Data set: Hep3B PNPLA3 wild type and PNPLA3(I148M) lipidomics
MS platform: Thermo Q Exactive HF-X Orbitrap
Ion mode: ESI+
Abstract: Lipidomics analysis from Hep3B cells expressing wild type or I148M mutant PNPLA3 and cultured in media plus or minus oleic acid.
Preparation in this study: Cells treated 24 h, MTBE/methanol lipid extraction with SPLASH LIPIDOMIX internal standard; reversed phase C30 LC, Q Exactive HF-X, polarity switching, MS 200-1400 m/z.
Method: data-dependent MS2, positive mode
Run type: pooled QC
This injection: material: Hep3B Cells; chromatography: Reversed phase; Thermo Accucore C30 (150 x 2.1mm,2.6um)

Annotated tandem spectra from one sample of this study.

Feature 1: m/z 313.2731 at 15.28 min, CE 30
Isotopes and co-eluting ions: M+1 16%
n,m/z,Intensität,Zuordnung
1,55.0548,43,C4H7+
2,57.0341,129,C3H5O+
3,57.0705,570,C4H9+
4,67.0548,66,C5H7+
5,69.0704,84,C5H9+
6,71.0861,580,C5H11+
7,81.0704,191,C6H9+
8,83.0859,224,C6H11+
9,85.1016,392,C6H13+
10,89.0600,51,
11,91.0546,45,C7H7+
12,95.0858,315,C7H11+
13,97.1014,108,C7H13+
14,99.0808,25,C6H11O+
15,99.1167,29,C7H15+
16,103.0755,68,C5H11O2+
17,109.1014,181,C8H13+
18,111.1169,43,C8H15+
19,123.1169,97,C9H15+
20,129.8562,27,
21,137.1323,52,C10H17+
22,142.1588,69,
23,149.0229,39,
24,172.1692,63,
25,239.2364,37,
26,245.2988,24,
27,257.2472,117,C16H33O2+
28,302.7874,99,
29,313.2730,999,precursor
What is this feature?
Ion formula C19H37O3+; adduct and structure open. May be an in-source fragment. Estimated probability 1.00.

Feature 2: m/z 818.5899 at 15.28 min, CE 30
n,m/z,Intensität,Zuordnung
1,84.9463,301,
2,85.1016,314,C6H13+
3,95.0859,275,C7H11+
4,123.1171,279,C9H15+
5,135.1171,315,C10H15+
6,156.0335,261,
7,184.0731,618,
8,211.0813,295,C7H15O7+
9,216.0472,267,
10,302.7962,999,
11,347.0990,266,
12,469.0439,309,
13,478.9586,316,
14,633.1037,337,
15,633.5804,556,
Best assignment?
[M+H]+ of PS 38:1, C44H84NO10P (rule-based lipid annotation).

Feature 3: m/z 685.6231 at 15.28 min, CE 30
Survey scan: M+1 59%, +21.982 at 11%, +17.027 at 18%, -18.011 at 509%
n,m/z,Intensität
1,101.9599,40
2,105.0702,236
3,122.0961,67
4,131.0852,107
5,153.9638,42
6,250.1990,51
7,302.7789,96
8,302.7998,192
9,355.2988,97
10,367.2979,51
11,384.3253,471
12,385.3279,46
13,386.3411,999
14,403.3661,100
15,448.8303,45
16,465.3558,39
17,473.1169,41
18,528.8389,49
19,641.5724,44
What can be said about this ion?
No annotation.

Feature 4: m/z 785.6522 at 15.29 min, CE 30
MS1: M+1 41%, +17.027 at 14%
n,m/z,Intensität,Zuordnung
1,60.0813,21,
2,84.0632,21,
3,86.0970,28,
4,102.1035,20,
5,157.1769,22,
6,184.0731,999,C5H15NO4P+
7,302.7970,72,
8,337.7054,21,
9,554.4646,21,
10,701.6955,28,
11,763.6899,22,
Best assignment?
Lipid: SM 40:2;O2 (C45H89N2O6P, [M+H]+).

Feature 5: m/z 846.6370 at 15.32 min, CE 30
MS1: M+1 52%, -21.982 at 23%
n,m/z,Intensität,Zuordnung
1,61.0894,51,
2,61.8913,55,
3,128.8930,59,
4,184.0731,999,C5H15NO4P+
5,302.7799,130,
6,302.8005,153,
7,356.9610,58,
8,544.7927,54,
9,702.2604,81,
10,836.9333,56,
11,838.6124,65,
Annotation?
[M+H]+ of PC O-42:7, C50H88NO7P (rule-based lipid annotation).

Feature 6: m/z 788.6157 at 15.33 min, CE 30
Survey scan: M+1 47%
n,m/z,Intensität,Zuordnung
1,86.0968,38,
2,184.0731,999,C5H15NO4P+
What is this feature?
Ion C44H87NO8P+, likely [M+H]+ of C44H86NO8P; structure open. Estimated probability 0.99.

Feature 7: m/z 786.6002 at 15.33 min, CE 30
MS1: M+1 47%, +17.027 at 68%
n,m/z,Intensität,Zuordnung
1,86.0968,42,C5H12N+
2,184.0731,999,C5H15NO4P+
3,302.7794,35,
4,302.8009,55,
5,703.6135,31,
Which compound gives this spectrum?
Lipid: PC 36:2 (C44H84NO8P, [M+H]+).

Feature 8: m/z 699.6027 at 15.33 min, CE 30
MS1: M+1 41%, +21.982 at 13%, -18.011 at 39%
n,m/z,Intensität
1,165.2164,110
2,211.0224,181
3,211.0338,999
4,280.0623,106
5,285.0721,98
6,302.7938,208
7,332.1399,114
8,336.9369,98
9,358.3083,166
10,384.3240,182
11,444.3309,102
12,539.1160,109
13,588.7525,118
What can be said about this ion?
Unknown.

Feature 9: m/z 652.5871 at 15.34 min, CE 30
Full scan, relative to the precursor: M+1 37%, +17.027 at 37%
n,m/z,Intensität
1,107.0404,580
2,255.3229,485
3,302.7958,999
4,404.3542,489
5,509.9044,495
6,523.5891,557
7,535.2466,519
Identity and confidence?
Unknown.

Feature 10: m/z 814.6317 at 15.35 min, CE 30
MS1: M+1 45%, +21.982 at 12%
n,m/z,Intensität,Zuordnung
1,86.0968,46,C5H12N+
2,114.1280,27,
3,184.0731,999,C5H15NO4P+
4,302.8012,20,
What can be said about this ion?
phosphatidylcholine; PC 38:2; C46H88NO8P; [M+H]+.

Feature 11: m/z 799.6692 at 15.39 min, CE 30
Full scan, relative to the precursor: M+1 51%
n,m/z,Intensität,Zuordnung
1,86.0966,30,
2,184.0731,999,C5H15NO4P+
3,302.7800,36,
4,302.7997,31,
5,701.1048,25,
Annotation?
SM 41:2;O2, C46H91N2O6P, [M+H]+; sphingomyelin by its class-specific fragments.

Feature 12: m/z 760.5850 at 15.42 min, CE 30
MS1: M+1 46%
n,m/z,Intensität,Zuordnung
1,86.0969,37,
2,184.0731,999,C5H15NO4P+
3,302.7914,52,
4,384.3256,57,
5,619.5668,20,
Best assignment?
Lipid: PC 34:1 (C42H82NO8P, [M+H]+). Only the total of carbons and double bonds is known.

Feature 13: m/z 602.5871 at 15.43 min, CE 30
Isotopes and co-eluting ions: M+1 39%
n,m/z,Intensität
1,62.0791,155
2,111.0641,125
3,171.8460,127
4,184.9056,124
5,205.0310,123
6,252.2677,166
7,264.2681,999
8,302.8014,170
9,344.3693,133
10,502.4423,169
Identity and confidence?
Level 3: Cer 18:1;O2/22:1 | C40H77NO3 | [M+H-H2O]+.

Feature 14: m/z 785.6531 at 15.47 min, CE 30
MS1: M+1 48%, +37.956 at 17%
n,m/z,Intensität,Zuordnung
1,87.0099,71,
2,87.0129,61,
3,135.0751,62,
4,184.0731,999,C5H15NO4P+
5,205.0480,69,
6,249.1879,78,
7,267.2370,69,
8,291.1525,77,
9,302.7912,351,
10,396.3761,66,
11,423.2906,73,C28H39O3+
12,461.3786,62,
13,553.4640,70,
14,602.3266,64,
15,610.9752,65,
16,703.2621,120,
17,758.3279,76,
Which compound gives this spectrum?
sphingomyelin; SM 40:2;O2; C45H89N2O6P; [M+H]+.

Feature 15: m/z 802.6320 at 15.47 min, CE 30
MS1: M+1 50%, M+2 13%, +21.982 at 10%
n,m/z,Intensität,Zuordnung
1,86.0969,40,C5H12N+
2,184.0731,999,C5H15NO4P+
3,302.7954,50,
What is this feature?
PC 37:1, C45H88NO8P, [M+H]+; phosphatidylcholine by its class-specific fragments.

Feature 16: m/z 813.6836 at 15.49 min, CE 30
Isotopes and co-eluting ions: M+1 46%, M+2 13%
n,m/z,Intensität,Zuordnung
1,75.0800,28,
2,86.0969,62,C5H12N+
3,184.0731,999,C5H15NO4P+
4,283.9174,24,
5,302.7824,61,
6,302.8022,43,
7,482.3766,26,
8,491.8253,26,
9,701.5253,30,
10,708.6340,30,
What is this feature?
[M+H]+ of SM 42:2;O2, C47H93N2O6P (rule-based lipid annotation).

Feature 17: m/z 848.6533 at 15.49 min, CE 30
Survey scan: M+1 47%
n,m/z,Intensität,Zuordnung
1,60.9324,57,
2,129.0253,59,
3,152.0565,52,
4,184.0731,999,C5H15NO4P+
5,202.0659,54,C15H8N+
6,245.0516,52,
7,269.9894,53,
8,302.7808,103,
9,302.8010,127,
10,393.3972,63,
11,397.4902,60,
12,693.1862,61,
13,702.3220,98,
14,822.5416,60,
Identity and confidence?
Lipid: PC O-42:6 (C50H90NO7P, [M+H]+).

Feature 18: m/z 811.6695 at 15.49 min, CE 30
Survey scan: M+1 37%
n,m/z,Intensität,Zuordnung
1,61.9917,101,
2,69.9378,84,
3,135.0569,76,
4,184.0732,999,C5H15NO4P+
5,278.8695,82,
6,280.7014,65,
7,287.1583,83,
8,291.1337,79,
9,400.3042,87,
10,619.0886,103,
11,685.1623,106,
What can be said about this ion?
Lipid: SM 42:3;O2 (C47H91N2O6P, [M+H]+).
